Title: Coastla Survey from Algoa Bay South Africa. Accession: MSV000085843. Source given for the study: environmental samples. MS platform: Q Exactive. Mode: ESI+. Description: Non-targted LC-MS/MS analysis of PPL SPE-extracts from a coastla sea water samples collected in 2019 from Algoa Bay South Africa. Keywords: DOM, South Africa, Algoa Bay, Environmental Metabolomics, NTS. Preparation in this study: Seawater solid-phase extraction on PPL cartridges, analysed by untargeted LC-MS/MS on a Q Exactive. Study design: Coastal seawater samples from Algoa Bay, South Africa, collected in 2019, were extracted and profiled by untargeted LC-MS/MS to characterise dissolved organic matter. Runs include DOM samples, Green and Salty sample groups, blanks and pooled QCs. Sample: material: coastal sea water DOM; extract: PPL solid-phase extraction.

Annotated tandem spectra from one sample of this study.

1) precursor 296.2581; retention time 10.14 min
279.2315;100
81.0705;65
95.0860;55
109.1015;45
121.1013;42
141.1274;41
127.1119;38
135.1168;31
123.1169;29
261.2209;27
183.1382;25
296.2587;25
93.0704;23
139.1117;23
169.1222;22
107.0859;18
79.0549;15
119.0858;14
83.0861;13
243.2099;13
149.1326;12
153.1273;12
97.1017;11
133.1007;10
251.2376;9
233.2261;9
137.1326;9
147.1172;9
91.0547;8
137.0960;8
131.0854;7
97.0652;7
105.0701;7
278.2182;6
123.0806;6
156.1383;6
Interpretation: Ion formula C18H34NO2+; adduct and structure open. Estimated probability 0.98.
Annotated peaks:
- 79.0549 = C6H7+
- 81.0705 = C6H9+
- 83.0861 = C6H11+
- 91.0547 = C7H7+
- 93.0704 = C7H9+
- 95.0860 = C7H11+
- 97.0652 = C6H9O+ loss of C12H25NO
- 97.1017 = C7H13+ loss of C11H21NO2
- 105.0701 = C8H9+ loss of C10H25NO2
- 107.0859 = C8H11+ loss of C10H23NO2
- 109.1015 = C8H13+ loss of C10H21NO2
- 119.0858 = C9H11+ loss of C9H23NO2
- 121.1013 = C9H13+ loss of C9H21NO2
- 123.0806 = C8H11O+ loss of C10H23NO
- 123.1169 = C9H15+ loss of C9H19NO2
- 127.1119 = C8H15O+ loss of C10H19NO
- 131.0854 = C10H11+ loss of C8H23NO2
- 133.1007 = C10H13+ loss of C8H21NO2
- 135.1168 = C10H15+ loss of C8H19NO2
- 137.0960 = C9H13O+ loss of C9H21NO
- 137.1326 = C10H17+ loss of C8H17NO2
- 139.1117 = C9H15O+ loss of C9H19NO
- 141.1274 = C9H17O+ loss of C9H17NO
- 147.1172 = C11H15+ loss of C7H19NO2
- 149.1326 = C11H17+ loss of C7H17NO2
- 153.1273 = C10H17O+ loss of C8H17NO
- 156.1383 = C9H18NO+ loss of C9H16O
- 169.1222 = C10H17O2+ loss of C8H17N
- 183.1382 = C11H19O2+ loss of C7H15N
- 233.2261 = C17H29+ loss of CH5NO2
- 251.2376 = C17H31O+ loss of CH3NO
- 261.2209 = C18H29O+ loss of H2O + NH3
- 279.2315 = C18H31O2+ loss of NH3
- 296.2587 = C18H34NO2+ precursor

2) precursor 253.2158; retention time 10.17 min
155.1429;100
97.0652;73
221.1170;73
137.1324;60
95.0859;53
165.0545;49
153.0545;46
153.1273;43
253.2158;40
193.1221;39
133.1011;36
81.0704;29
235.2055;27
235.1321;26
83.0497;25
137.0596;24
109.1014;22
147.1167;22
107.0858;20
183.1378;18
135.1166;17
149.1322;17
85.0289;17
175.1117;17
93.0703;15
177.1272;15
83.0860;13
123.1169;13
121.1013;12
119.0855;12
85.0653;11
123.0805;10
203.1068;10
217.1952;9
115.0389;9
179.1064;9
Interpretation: Ion formula C16H29O2+; adduct and structure open. Estimated probability 0.92.
Annotated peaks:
- 81.0704 = C6H9+ loss of C10H20O2
- 83.0497 = C5H7O+ loss of C11H22O
- 83.0860 = C6H11+ loss of C10H18O2
- 85.0289 = C4H5O2+ loss of C12H24
- 85.0653 = C5H9O+ loss of C11H20O
- 93.0703 = C7H9+ loss of C9H20O2
- 95.0859 = C7H11+ loss of C9H18O2
- 97.0652 = C6H9O+ loss of C10H20O
- 107.0858 = C8H11+ loss of C8H18O2
- 109.1014 = C8H13+ loss of C8H16O2
- 119.0855 = C9H11+ loss of C7H18O2
- 121.1013 = C9H13+ loss of C7H16O2
- 123.0805 = C8H11O+ loss of C8H18O
- 123.1169 = C9H15+ loss of C7H14O2
- 133.1011 = C10H13+ loss of C6H16O2
- 135.1166 = C10H15+ loss of C6H14O2
- 137.1324 = C10H17+ loss of C6H12O2
- 149.1322 = C11H17+ loss of C5H12O2
- 153.1273 = C10H17O+ loss of C6H12O
- 155.1429 = C10H19O+ loss of C6H10O
- 183.1378 = C11H19O2+ loss of C5H10
- 217.1952 = C16H25+ loss of 2 H2O
- 235.2055 = C16H27O+ loss of H2O
- 253.2158 = C16H29O2+ precursor

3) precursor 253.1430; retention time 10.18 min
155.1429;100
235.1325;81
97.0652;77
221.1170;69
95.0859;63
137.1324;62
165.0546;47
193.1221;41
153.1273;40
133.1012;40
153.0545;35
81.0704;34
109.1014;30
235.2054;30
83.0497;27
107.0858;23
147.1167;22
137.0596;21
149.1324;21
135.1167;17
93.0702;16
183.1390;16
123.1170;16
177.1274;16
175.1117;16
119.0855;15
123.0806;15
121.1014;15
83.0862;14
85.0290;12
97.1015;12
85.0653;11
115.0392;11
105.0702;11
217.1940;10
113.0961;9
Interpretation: Best ion formula, uncertain: C14H21O4+. Estimated probability 0.89.
Annotated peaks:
- 81.0704 = C6H9+ loss of C8H12O4
- 83.0497 = C5H7O+ loss of C9H14O3
- 83.0862 = C6H11+ loss of C8H10O4
- 85.0290 = C4H5O2+ loss of C10H16O2
- 85.0653 = C5H9O+ loss of C9H12O3
- 93.0702 = C7H9+ loss of C7H12O4
- 95.0859 = C7H11+ loss of C7H10O4
- 97.0652 = C6H9O+ loss of C8H12O3
- 97.1015 = C7H13+ loss of C7H8O4
- 105.0702 = C8H9+ loss of C6H12O4
- 107.0858 = C8H11+ loss of C6H10O4
- 109.1014 = C8H13+ loss of C6H8O4
- 113.0961 = C7H13O+ loss of C7H8O3
- 115.0392 = C5H7O3+ loss of C9H14O
- 119.0855 = C9H11+ loss of C5H10O4
- 121.1014 = C9H13+ loss of C5H8O4
- 123.0806 = C8H11O+ loss of C6H10O3
- 123.1170 = C9H15+ loss of C5H6O4
- 133.1012 = C10H13+ loss of C4H8O4
- 135.1167 = C10H15+ loss of C4H6O4
- 137.0596 = C8H9O2+ loss of C6H12O2
- 137.1324 = C10H17+ loss of C4H4O4
- 147.1167 = C11H15+ loss of C3H6O4
- 149.1324 = C11H17+ loss of C3H4O4
- 153.0545 = C8H9O3+ loss of C6H12O
- 153.1273 = C10H17O+ loss of C4H4O3
- 155.1429 = C10H19O+ loss of C4H2O3
- 165.0546 = C9H9O3+ loss of C5H12O
- 175.1117 = C12H15O+ loss of C2H6O3
- 177.1274 = C12H17O+ loss of C2H4O3
- 183.1390 = C11H19O2+ loss of C3H2O2
- 193.1221 = C12H17O2+ loss of C2H4O2
- 221.1170 = C13H17O3+ loss of CH4O
- 235.1325 = C14H19O3+ loss of H2O

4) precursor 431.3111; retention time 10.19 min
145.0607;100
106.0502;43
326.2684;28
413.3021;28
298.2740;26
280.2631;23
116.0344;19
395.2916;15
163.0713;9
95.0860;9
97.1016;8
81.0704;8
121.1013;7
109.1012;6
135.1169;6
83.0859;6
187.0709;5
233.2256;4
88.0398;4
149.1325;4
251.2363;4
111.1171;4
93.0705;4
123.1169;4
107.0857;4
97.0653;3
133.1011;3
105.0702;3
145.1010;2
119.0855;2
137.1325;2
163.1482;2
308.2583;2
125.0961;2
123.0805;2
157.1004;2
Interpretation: Likely formula C22H42N2O6 ([M+H]+, ion C22H43N2O6+). Likely class: Carboxylic acids and derivatives. Estimated probability 0.98.
Chance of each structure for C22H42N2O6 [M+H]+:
- N-3-hydroxy-13-methyl-hexadecanoyl glycyl-serine, CC(C)CCCCCCCCCCCC(O)CC(=O)NCC(=O)NC(CO)C(=O)O, p=0.30
- CCCCCCCCCCCCCCC(O)CC(=O)NCC(=O)NC(CO)C(=O)O (in silico), p=0.03
- CCCC(C)CCCCCCCCCC(O)CC(=O)NCC(=O)NC(CO)C(=O)O, p=0.03
- none of these, p=0.64
Annotated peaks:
- 81.0704 = C6H9+
- 83.0859 = C6H11+
- 88.0398 = C3H6NO2+
- 95.0860 = C7H11+
- 97.1016 = C7H13+
- 106.0502 = C3H8NO3+
- 109.1012 = C8H13+
- 116.0344 = C4H6NO3+
- 121.1013 = C9H13+
- 135.1169 = C10H15+
- 145.0607 = C5H9N2O3+
- 149.1325 = C11H17+
- 163.0713 = C5H11N2O4+
- 187.0709 = C7H11N2O4+
- 280.2631 = C18H34NO+ loss of C4H9NO5
- 298.2740 = C18H36NO2+ loss of C4H7NO4
- 395.2916 = C22H39N2O4+ loss of 2 H2O
- 413.3021 = C22H41N2O5+ loss of H2O

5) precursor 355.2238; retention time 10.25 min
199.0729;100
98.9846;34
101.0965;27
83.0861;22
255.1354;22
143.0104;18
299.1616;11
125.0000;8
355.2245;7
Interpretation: Likely formula C16H35O6P ([M+H]+, ion C16H36O6P+). Likely class: Organic phosphoric acids and derivatives. Estimated probability 0.99.
Chance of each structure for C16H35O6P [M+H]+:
- CCCCOCCOP(=O)(OCCCC)OCCOCCCC (in silico), p=0.22
- none of these, p=0.78
Annotated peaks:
- 83.0861 = C6H11+
- 98.9846 = H4O4P+
- 101.0965 = C6H13O+
- 125.0000 = C2H6O4P+
- 143.0104 = C2H8O5P+
- 199.0729 = C6H16O5P+ loss of C10H20O
- 255.1354 = C10H24O5P+ loss of C6H12O
- 299.1616 = C12H28O6P+ loss of C4H8
- 355.2245 = C16H36O6P+ precursor

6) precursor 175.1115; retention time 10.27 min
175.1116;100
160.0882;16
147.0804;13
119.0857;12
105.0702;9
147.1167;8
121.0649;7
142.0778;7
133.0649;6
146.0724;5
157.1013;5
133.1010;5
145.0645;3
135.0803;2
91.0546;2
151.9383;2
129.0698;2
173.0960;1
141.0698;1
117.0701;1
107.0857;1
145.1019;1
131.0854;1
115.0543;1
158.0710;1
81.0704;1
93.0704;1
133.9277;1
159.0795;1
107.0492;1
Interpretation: Ion formula C12H15O+; adduct and structure open. Estimated probability 1.00.
Annotated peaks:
- 81.0704 = C6H9+ loss of C6H6O
- 91.0546 = C7H7+ loss of C5H8O
- 105.0702 = C8H9+ loss of C4H6O
- 107.0857 = C8H11+ loss of C4H4O
- 115.0543 = C9H7+ loss of C3H8O
- 117.0701 = C9H9+ loss of C3H6O
- 119.0857 = C9H11+ loss of C3H4O
- 121.0649 = C8H9O+ loss of C4H6
- 129.0698 = C10H9+ loss of C2H6O
- 131.0854 = C10H11+ loss of C2H4O
- 133.0649 = C9H9O+ loss of C3H6
- 133.1010 = C10H13+ loss of C2H2O
- 135.0803 = C9H11O+ loss of C3H4
- 141.0698 = C11H9+ loss of CH6O
- 142.0778 = C11H10+•
- 145.0645 = C10H9O+ loss of C2H6
- 145.1019 = C11H13+ loss of CH2O
- 146.0724 = C10H10O+•
- 147.0804 = C10H11O+ loss of C2H4
- 147.1167 = C11H15+ loss of CO
- 157.1013 = C12H13+ loss of H2O
- 160.0882 = C11H12O+•
- 175.1116 = C12H15O+ precursor

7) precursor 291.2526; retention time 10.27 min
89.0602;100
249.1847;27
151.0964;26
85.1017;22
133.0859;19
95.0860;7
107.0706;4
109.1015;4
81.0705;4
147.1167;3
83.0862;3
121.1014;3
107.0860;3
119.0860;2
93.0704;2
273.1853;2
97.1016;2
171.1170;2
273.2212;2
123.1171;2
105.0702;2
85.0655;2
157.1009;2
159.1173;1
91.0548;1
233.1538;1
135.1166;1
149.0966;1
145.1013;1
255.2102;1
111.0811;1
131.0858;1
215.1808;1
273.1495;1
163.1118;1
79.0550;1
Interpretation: Likely formula C16H34O4 ([M+H]+, ion C16H35O4+). Likely class: Organooxygen compounds. Estimated probability 0.95.
Chance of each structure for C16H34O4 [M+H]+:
- 2-[2-(2-decoxyethoxy)ethoxy]ethanol, CCCCCCCCCCOCCOCCOCCO, p=0.30
- 2-[2-[2-(8-methylnonoxy)ethoxy]ethoxy]ethanol, CC(C)CCCCCCCOCCOCCOCCO, p=0.16
- 2-[2-[2-(7-methylnonoxy)ethoxy]ethoxy]ethanol, CCC(C)CCCCCCOCCOCCOCCO, p=0.06
- 2-[2-[2-(3-methylnonoxy)ethoxy]ethoxy]ethanol, CCCCCCC(C)CCOCCOCCOCCO, p=0.06
- none of these, p=0.42
Annotated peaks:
- 85.1017 = C6H13+
- 95.0860 = C7H11+ loss of C9H24O4
- 107.0706 = C4H11O3+ loss of C12H24O
- 109.1015 = C8H13+ loss of C8H22O4
- 151.0964 = C6H15O4+ loss of C10H20

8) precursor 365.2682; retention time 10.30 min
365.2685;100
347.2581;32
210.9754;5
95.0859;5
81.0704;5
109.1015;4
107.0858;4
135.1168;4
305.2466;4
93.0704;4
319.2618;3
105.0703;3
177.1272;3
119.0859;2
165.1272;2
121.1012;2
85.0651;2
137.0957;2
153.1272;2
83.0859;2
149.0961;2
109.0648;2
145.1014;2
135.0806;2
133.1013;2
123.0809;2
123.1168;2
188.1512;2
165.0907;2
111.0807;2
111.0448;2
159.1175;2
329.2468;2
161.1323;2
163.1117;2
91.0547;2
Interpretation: Likely formula C22H36O4 ([M+H]+, ion C22H37O4+). Estimated probability 0.74.
Annotated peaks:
- 81.0704 = C6H9+
- 83.0859 = C6H11+
- 85.0651 = C5H9O+
- 91.0547 = C7H7+
- 93.0704 = C7H9+
- 95.0859 = C7H11+
- 105.0703 = C8H9+
- 107.0858 = C8H11+
- 109.0648 = C7H9O+
- 109.1015 = C8H13+
- 111.0448 = C6H7O2+
- 111.0807 = C7H11O+
- 119.0859 = C9H11+
- 121.1012 = C9H13+
- 123.0809 = C8H11O+
- 123.1168 = C9H15+
- 133.1013 = C10H13+
- 135.0806 = C9H11O+
- 135.1168 = C10H15+
- 137.0957 = C9H13O+
- 145.1014 = C11H13+
- 149.0961 = C10H13O+
- 153.1272 = C10H17O+
- 159.1175 = C12H15+
- 161.1323 = C12H17+
- 163.1117 = C11H15O+
- 165.0907 = C10H13O2+
- 165.1272 = C11H17O+
- 177.1272 = C12H17O+ loss of C10H20O3
- 347.2581 = C22H35O3+ loss of H2O
- 365.2685 = C22H37O4+ precursor

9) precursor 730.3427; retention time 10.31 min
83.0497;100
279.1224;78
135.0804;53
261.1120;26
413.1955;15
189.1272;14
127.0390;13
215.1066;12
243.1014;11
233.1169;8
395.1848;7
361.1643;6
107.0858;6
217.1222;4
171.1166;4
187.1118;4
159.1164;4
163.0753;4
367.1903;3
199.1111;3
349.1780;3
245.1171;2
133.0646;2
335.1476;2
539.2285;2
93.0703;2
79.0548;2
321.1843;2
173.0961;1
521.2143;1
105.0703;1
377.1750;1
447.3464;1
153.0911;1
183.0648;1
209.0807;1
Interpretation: Likely formula C38H48O13 ([M+NH4]+, ion C38H52NO13+). Estimated probability 0.98.
Annotated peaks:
- 83.0497 = C5H7O+
- 107.0858 = C8H11+
- 127.0390 = C6H7O3+
- 135.0804 = C9H11O+
- 159.1164 = C12H15+
- 171.1166 = C13H15+
- 187.1118 = C13H15O+
- 189.1272 = C13H17O+
- 215.1066 = C14H15O2+
- 217.1222 = C14H17O2+
- 233.1169 = C14H17O3+
- 243.1014 = C15H15O3+
- 261.1120 = C15H17O4+
- 279.1224 = C15H19O5+
- 361.1643 = C20H25O6+
- 413.1955 = C24H29O6+

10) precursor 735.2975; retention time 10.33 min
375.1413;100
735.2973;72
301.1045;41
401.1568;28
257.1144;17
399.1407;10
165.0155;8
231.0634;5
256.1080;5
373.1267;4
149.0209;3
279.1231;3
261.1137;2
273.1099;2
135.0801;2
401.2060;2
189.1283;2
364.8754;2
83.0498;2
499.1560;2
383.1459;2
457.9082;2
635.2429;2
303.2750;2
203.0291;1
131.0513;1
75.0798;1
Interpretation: Likely formula C38H48O13 ([M+Na]+, ion C38H48NaO13+). This ion alone may not settle the call. Estimated probability 0.91.
Annotated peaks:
- 165.0155 = C6H6NaO4+
- 231.0634 = C11H12NaO4+
- 257.1144 = C14H18NaO3+
- 301.1045 = C15H18NaO5+
- 373.1267 = C18H22NaO7+
- 375.1413 = C18H24NaO7+
- 401.1568 = C20H26NaO7+
- 735.2973 = C38H48NaO13+ precursor

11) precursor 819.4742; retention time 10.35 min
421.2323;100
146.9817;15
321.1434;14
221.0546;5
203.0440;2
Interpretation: Ion formula C36H78NaO14P2+; adduct and structure open. Likely class: Organic phosphoric acids and derivatives. Estimated probability 0.99.
Annotated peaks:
- 221.0546 = C6H15NaO5P+
- 321.1434 = C12H27NaO6P+
- 421.2323 = C18H39NaO7P+

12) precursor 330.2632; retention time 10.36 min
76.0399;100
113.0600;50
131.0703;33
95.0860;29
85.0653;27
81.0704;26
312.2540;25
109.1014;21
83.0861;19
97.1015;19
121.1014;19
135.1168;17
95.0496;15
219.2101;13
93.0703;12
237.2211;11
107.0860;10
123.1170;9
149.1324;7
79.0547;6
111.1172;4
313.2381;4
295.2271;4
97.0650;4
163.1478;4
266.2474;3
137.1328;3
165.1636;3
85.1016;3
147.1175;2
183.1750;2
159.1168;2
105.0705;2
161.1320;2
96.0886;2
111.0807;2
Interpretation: Ion formula C18H36NO4+; adduct and structure open. Estimated probability 1.00.
Annotated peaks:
- 76.0399 = C2H6NO2+
- 79.0547 = C6H7+
- 81.0704 = C6H9+
- 83.0861 = C6H11+
- 85.0653 = C5H9O+
- 93.0703 = C7H9+
- 95.0496 = C6H7O+
- 95.0860 = C7H11+
- 97.1015 = C7H13+
- 107.0860 = C8H11+
- 109.1014 = C8H13+
- 111.1172 = C8H15+
- 113.0600 = C6H9O2+
- 121.1014 = C9H13+
- 123.1170 = C9H15+
- 131.0703 = C6H11O3+ loss of C12H25NO
- 135.1168 = C10H15+ loss of C8H21NO4
- 149.1324 = C11H17+ loss of C7H19NO4
- 219.2101 = C16H27+ loss of C2H9NO4
- 237.2211 = C16H29O+ loss of C2H7NO3
- 312.2540 = C18H34NO3+ loss of H2O

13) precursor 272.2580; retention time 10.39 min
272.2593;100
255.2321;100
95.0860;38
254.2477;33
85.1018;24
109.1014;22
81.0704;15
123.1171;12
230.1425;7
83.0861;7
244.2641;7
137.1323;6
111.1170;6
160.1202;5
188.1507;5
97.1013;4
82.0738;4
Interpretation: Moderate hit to Myristoyl Ethanolamide, CCCCCCCCCCCCCC(=O)NCCO; C16H33NO2 as [M+H]+. The formula is firmer than the structure. Shorthand NAE 14:0. Chain, branch and double-bond positions are not determined.
Annotated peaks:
- 81.0704 = C6H9+ loss of C10H25NO2
- 83.0861 = C6H11+ loss of C10H23NO2
- 85.1018 = C6H13+ loss of C10H21NO2
- 95.0860 = C7H11+ loss of C9H23NO2
- 97.1013 = C7H13+ loss of C9H21NO2
- 109.1014 = C8H13+ loss of C8H21NO2
- 111.1170 = C8H15+ loss of C8H19NO2
- 123.1171 = C9H15+ loss of C7H19NO2
- 254.2477 = C16H32NO+ loss of H2O
- 255.2321 = C16H31O2+ loss of NH3
- 272.2593 = C16H34NO2+ precursor

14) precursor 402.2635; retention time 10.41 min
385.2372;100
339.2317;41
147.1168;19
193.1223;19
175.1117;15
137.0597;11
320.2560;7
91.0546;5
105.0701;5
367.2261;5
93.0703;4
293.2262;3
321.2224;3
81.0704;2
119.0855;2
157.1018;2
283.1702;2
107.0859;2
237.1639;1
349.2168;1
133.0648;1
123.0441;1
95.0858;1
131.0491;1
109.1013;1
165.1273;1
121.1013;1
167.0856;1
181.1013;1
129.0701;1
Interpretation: Ion formula C24H36NO4+; adduct and structure open. Estimated probability 1.00.
Annotated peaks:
- 91.0546 = C7H7+
- 105.0701 = C8H9+
- 137.0597 = C8H9O2+
- 147.1168 = C11H15+
- 175.1117 = C12H15O+
- 193.1223 = C12H17O2+
- 339.2317 = C23H31O2+ loss of CH5NO2
- 385.2372 = C24H33O4+ loss of NH3

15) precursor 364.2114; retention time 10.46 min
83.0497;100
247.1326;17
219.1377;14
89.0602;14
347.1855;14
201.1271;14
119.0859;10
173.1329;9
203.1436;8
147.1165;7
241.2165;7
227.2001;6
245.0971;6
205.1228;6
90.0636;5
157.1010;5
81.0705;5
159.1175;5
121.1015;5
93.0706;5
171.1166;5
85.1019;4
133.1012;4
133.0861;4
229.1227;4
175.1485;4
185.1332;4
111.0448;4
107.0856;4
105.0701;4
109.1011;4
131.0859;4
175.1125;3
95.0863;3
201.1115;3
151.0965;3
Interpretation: Likely formula C20H26O5 ([M+NH4]+, ion C20H30NO5+). Estimated probability 0.99.
Annotated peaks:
- 81.0705 = C6H9+
- 83.0497 = C5H7O+
- 85.1019 = C6H13+
- 93.0706 = C7H9+
- 119.0859 = C9H11+
- 121.1015 = C9H13+
- 133.1012 = C10H13+
- 147.1165 = C11H15+
- 157.1010 = C12H13+
- 159.1175 = C12H15+
- 171.1166 = C13H15+ loss of C7H15NO5
- 173.1329 = C13H17+ loss of C7H13NO5
- 175.1485 = C13H19+ loss of C7H11NO5
- 201.1271 = C14H17O+ loss of C6H13NO4
- 203.1436 = C14H19O+ loss of C6H11NO4
- 205.1228 = C13H17O2+ loss of C7H13NO3
- 219.1377 = C14H19O2+ loss of C6H11NO3
- 227.2001 = C14H27O2+ loss of C6H3NO3
- 229.1227 = C15H17O2+ loss of C5H13NO3
- 247.1326 = C15H19O3+ loss of C5H11NO2
- 347.1855 = C20H27O5+ loss of NH3

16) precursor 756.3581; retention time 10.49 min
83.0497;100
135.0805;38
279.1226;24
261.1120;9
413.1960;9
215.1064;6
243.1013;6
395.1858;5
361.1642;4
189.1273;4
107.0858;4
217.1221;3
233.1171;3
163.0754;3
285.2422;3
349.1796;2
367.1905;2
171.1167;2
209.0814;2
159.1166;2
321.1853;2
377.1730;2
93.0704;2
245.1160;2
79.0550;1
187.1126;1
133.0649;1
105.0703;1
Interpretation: Likely formula C40H50O13 ([M+NH4]+, ion C40H54NO13+). Estimated probability 0.98.
Chance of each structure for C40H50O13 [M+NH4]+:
- CC=C(C)C(=O)OC(C1=C(C)C(=O)OC1OC1OC(=O)C(C)=C1C(OC(=O)C(C)=CC)C1(C)C(C)CCC2OC21C=O)C1(C)C(C)CCC2OC21C=O, p=0.17
- none of these, p=0.83
Annotated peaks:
- 83.0497 = C5H7O+
- 107.0858 = C8H11+
- 135.0805 = C9H11O+
- 189.1273 = C13H17O+
- 215.1064 = C14H15O2+
- 243.1013 = C15H15O3+
- 261.1120 = C15H17O4+
- 279.1226 = C15H19O5+
- 361.1642 = C20H25O6+
- 395.1858 = C24H27O5+
- 413.1960 = C24H29O6+

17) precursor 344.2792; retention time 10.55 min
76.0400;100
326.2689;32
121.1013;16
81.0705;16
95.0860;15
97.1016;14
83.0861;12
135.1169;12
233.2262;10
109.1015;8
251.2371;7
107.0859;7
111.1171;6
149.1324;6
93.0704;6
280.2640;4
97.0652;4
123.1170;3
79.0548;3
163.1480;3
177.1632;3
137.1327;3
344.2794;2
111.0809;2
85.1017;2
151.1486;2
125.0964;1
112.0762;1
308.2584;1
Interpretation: Ion formula C19H38NO4+; adduct and structure open. Estimated probability 1.00.
Annotated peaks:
- 76.0400 = C2H6NO2+
- 81.0705 = C6H9+
- 83.0861 = C6H11+
- 93.0704 = C7H9+
- 95.0860 = C7H11+
- 97.0652 = C6H9O+
- 97.1016 = C7H13+
- 107.0859 = C8H11+
- 109.1015 = C8H13+
- 111.1171 = C8H15+
- 121.1013 = C9H13+
- 135.1169 = C10H15+
- 149.1324 = C11H17+ loss of C8H21NO4
- 233.2262 = C17H29+ loss of C2H9NO4
- 251.2371 = C17H31O+ loss of C2H7NO3
- 280.2640 = C18H34NO+ loss of CH2O2 + H2O
- 326.2689 = C19H36NO3+ loss of H2O
- 344.2794 = C19H38NO4+ precursor

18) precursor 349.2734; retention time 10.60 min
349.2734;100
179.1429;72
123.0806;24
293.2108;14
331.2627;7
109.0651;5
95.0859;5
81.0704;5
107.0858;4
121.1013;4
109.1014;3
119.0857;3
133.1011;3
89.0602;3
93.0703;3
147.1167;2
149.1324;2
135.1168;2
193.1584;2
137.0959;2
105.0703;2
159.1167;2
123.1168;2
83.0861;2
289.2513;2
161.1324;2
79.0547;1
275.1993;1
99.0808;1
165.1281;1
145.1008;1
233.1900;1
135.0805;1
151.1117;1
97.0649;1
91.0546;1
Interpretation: Ion formula C22H37O3+; adduct and structure open. Estimated probability 1.00.
Annotated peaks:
- 81.0704 = C6H9+
- 95.0859 = C7H11+
- 107.0858 = C8H11+
- 109.0651 = C7H9O+
- 109.1014 = C8H13+
- 119.0857 = C9H11+
- 121.1013 = C9H13+
- 123.0806 = C8H11O+
- 179.1429 = C12H19O+ loss of C10H18O2
- 293.2108 = C18H29O3+ loss of C4H8
- 349.2734 = C22H37O3+ precursor
